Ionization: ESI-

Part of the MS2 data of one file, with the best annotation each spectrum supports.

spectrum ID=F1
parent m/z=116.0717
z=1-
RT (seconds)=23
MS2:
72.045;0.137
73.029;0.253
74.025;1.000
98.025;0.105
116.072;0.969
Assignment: The ion is C5H10NO2-. Likely class: Carboxylic acids and derivatives. May be an in-source fragment.

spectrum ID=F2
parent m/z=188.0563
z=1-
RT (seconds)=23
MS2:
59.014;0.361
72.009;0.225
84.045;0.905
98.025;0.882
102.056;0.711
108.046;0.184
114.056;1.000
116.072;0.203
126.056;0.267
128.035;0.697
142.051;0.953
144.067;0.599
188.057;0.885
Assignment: The ion is C7H10NO5-.

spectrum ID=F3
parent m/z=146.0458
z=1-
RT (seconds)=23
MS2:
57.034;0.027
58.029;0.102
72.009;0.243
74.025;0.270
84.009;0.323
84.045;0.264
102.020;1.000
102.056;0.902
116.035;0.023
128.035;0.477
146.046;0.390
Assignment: The ion is C5H8NO4-. May be an in-source fragment.

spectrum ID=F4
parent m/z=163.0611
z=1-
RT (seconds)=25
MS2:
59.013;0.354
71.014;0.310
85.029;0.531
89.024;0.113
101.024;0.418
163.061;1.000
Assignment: The ion is C6H11O5-. Likely class: Organooxygen compounds.

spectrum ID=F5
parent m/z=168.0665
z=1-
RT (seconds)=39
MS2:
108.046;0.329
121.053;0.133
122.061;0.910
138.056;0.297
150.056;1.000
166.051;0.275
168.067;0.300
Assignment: pyridoxine, C8H11NO3, [M-H]-, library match (level 2). SMILES Cc1ncc(CO)c(CO)c1O. Belongs to Pyridines and derivatives.

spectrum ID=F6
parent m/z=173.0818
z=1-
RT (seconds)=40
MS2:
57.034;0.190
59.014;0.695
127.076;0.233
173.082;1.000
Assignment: The ion is C8H13O4-.

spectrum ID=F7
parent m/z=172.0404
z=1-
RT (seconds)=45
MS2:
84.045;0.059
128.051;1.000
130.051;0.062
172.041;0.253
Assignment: Likely formula C10H7NO2 ([M-H]-, ion C10H6NO2-).
Possible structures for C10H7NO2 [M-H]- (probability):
  4-quinolinecarboxylic acid, O=C(O)c1ccnc2ccccc12: 0.14
  2-quinolinecarboxylic acid, O=C(O)c1ccc2ccccc2n1: 0.05
  Quinoline-3-carboxylic acid, O=C(O)c1cnc2ccccc2c1: 0.04
  something else: 0.77

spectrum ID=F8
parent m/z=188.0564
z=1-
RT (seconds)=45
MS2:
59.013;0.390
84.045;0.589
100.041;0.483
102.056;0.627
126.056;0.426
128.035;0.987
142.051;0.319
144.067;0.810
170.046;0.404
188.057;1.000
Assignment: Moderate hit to N-acetyl-dl-glutamic acid, CC(=O)NC(CCC(=O)O)C(=O)O; C7H11NO5 as [M-H]-. The formula is firmer than the structure. Compound class: Organic acids and derivatives > Carboxylic acids and derivatives.

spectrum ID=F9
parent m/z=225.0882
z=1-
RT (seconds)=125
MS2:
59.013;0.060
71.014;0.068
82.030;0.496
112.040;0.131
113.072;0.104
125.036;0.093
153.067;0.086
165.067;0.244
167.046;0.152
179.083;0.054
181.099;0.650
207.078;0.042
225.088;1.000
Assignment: The ion is C10H13N2O4-. Likely class: Carboxylic acids and derivatives.

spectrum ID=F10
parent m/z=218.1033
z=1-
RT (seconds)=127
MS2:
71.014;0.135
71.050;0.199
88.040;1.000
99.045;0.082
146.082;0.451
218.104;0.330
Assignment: C9H17NO5, seen as [M-H]-. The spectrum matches pantothenic acid, CC(C)(CO)C(O)C(=O)NCCC(=O)O (MSI level 2). Regioisomers cannot be ruled out by MS2. Class: Organic oxygen compounds / Organooxygen compounds.

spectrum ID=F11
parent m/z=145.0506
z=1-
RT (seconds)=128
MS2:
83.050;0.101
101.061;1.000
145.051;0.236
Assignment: The ion is C6H9O4-.

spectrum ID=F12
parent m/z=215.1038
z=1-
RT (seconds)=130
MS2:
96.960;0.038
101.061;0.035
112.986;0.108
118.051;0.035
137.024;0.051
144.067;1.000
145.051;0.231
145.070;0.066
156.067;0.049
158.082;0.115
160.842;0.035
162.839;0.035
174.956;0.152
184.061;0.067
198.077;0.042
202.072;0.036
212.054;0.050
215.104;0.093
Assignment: Likely formula C9H16N2O4 ([M-H]-, ion C9H15N2O4-). Likely class: Carboxylic acids and derivatives.

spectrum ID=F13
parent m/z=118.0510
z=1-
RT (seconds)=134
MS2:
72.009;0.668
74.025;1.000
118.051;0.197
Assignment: C4H9NO3, seen as [M-H]-; assigned to threonine, CC(O)C(N)C(=O)O.
Possible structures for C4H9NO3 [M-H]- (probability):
  threonine, CC(O)C(N)C(=O)O: 0.93
  something else: 0.07

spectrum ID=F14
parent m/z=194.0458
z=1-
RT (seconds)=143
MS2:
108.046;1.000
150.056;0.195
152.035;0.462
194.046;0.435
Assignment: Likely formula C9H9NO4 ([M-H]-, ion C9H8NO4-). Likely class: Benzene and substituted derivatives.
Possible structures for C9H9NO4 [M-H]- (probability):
  4-acetamido-3-hydroxybenzoic acid, CC(=O)Nc1ccc(C(=O)O)cc1O: 0.10
  3-Acetamido-4-hydroxybenzoic acid, CC(=O)Nc1cc(C(=O)O)ccc1O: 0.04
  something else: 0.86

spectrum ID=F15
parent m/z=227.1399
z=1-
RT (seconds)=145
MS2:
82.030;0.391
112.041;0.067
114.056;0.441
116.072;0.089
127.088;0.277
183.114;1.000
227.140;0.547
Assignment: Likely formula C11H20N2O3 ([M-H]-, ion C11H19N2O3-).

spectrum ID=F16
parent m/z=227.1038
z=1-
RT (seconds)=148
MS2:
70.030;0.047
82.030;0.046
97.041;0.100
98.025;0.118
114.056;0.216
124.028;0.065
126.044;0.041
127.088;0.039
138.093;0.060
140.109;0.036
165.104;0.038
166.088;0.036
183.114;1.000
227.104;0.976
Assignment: Likely formula C10H16N2O4 ([M-H]-, ion C10H15N2O4-). Likely class: Carboxylic acids and derivatives.
Possible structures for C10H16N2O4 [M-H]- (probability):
  CC(C)CC1NC(=O)C(CC(=O)O)NC1=O: 0.14
  2-(5-butan-2-yl-3,6-dioxopiperazin-2-yl)acetic acid, CCC(C)C1NC(=O)C(CC(=O)O)NC1=O (in silico): 0.08
  something else: 0.78

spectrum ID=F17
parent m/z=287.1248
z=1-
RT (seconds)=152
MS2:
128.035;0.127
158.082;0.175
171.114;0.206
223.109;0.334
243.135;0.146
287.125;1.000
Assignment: Likely formula C12H20N2O6 ([M-H]-, ion C12H19N2O6-). Likely class: Carboxylic acids and derivatives.

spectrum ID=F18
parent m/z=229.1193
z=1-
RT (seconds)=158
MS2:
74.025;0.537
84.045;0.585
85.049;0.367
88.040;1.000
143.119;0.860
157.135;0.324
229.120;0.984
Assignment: Likely formula C10H18N2O4 ([M-H]-, ion C10H17N2O4-). Likely class: Carboxylic acids and derivatives.
Possible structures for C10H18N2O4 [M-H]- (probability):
  2-[[(2S)-2-acetamido-4-methylpentanoyl]amino]acetic acid, CC(=O)NC(CC(C)C)C(=O)NCC(=O)O: 0.24
  something else: 0.76

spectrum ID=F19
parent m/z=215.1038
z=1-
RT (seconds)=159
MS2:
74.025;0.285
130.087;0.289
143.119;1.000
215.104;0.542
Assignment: Likely formula C9H16N2O4 ([M-H]-, ion C9H15N2O4-). Likely class: Carboxylic acids and derivatives.
Possible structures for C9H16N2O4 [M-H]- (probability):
  2-[(2-formamidoacetyl)amino]-4-methylpentanoic acid, CC(C)CC(NC(=O)CNC=O)C(=O)O: 0.04
  CCC(C)C(NC(=O)CNC=O)C(=O)O (in silico): 0.04
  CCC(C)C(NC=O)C(=O)NCC(=O)O (in silico): 0.03
  something else: 0.89

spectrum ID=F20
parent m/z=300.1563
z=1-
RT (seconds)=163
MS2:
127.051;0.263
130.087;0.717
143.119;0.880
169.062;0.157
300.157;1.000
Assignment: Likely formula C13H23N3O5 ([M-H]-, ion C13H22N3O5-).
Possible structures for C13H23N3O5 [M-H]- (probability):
  CC(=O)NC(CCC(N)=O)C(=O)NC(CC(C)C)C(=O)O (in silico): 0.07
  CCC(C)C(NC(=O)C(CCC(N)=O)NC(C)=O)C(=O)O (in silico): 0.04
  something else: 0.89

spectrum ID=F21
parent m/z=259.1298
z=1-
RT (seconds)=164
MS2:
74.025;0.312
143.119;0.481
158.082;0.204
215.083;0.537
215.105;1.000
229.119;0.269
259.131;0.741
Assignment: Likely formula C11H20N2O5 ([M-H]-, ion C11H19N2O5-). Likely class: Carboxylic acids and derivatives.
Possible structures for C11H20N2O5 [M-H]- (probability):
  CC(C)CC(NC=O)C(=O)NC(C(=O)O)C(C)O (in silico): 0.09
  CCC(C)C(NC=O)C(=O)NC(C(=O)O)C(C)O (in silico): 0.08
  something else: 0.83

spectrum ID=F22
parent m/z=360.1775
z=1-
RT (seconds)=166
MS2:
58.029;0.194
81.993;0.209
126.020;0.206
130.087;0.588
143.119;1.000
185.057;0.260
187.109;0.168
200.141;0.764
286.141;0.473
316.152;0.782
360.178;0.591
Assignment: The ion is C15H26N3O7-.

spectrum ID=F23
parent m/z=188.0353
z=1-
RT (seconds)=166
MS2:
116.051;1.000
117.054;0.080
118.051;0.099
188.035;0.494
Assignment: Likely formula C10H7NO3 ([M-H]-, ion C10H6NO3-).
Possible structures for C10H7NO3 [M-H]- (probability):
  3-Indoleglyoxylic acid, O=C(O)C(=O)c1c[nH]c2ccccc12: 0.16
  O=C(O)c1cc2ccccc2[nH]c1=O: 0.05
  something else: 0.79

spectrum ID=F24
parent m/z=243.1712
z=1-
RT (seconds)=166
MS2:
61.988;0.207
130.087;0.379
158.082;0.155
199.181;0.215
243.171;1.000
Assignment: The ion is C12H23N2O3-. Likely class: Carboxylic acids and derivatives.

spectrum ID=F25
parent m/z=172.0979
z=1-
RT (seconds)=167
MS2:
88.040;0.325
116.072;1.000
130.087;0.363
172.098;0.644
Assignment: Likely formula C8H15NO3 ([M-H]-, ion C8H14NO3-). Likely class: Carboxylic acids and derivatives.
Possible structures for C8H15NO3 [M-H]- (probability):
  3-methyl-2-(propanoylamino)butanoic acid, CCC(=O)NC(C(=O)O)C(C)C: 0.14
  something else: 0.86

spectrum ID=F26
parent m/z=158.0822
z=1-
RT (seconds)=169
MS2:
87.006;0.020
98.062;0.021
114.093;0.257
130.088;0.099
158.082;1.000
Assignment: The ion is C7H12NO3-. Likely class: Carboxylic acids and derivatives.

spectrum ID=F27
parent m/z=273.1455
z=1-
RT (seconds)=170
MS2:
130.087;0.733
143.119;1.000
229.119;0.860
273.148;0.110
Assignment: Likely formula C12H22N2O5 ([M-H]-, ion C12H21N2O5-).
Possible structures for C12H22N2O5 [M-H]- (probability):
  CCC(C)C(NC(=O)C(NC(C)=O)C(C)O)C(=O)O (in silico): 0.07
  CC(=O)NC(C(=O)NC(CC(C)C)C(=O)O)C(C)O (in silico): 0.03
  something else: 0.90

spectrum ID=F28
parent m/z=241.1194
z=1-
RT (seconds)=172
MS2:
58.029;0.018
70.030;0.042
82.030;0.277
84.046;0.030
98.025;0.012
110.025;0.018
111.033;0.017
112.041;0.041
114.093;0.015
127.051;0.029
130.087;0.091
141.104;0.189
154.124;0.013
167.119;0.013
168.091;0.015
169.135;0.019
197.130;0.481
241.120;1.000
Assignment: The ion is C11H17N2O4-. Likely class: Carboxylic acids and derivatives.

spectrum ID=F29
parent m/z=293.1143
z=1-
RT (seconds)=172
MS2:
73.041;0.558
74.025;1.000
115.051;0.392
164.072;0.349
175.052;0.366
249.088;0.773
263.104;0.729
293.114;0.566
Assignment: Likely formula C14H18N2O5 ([M-H]-, ion C14H17N2O5-). Likely class: Carboxylic acids and derivatives.
Possible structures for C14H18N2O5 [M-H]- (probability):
  CC(=O)NC(CO)C(=O)NC(Cc1ccccc1)C(=O)O: 0.44
  something else: 0.56
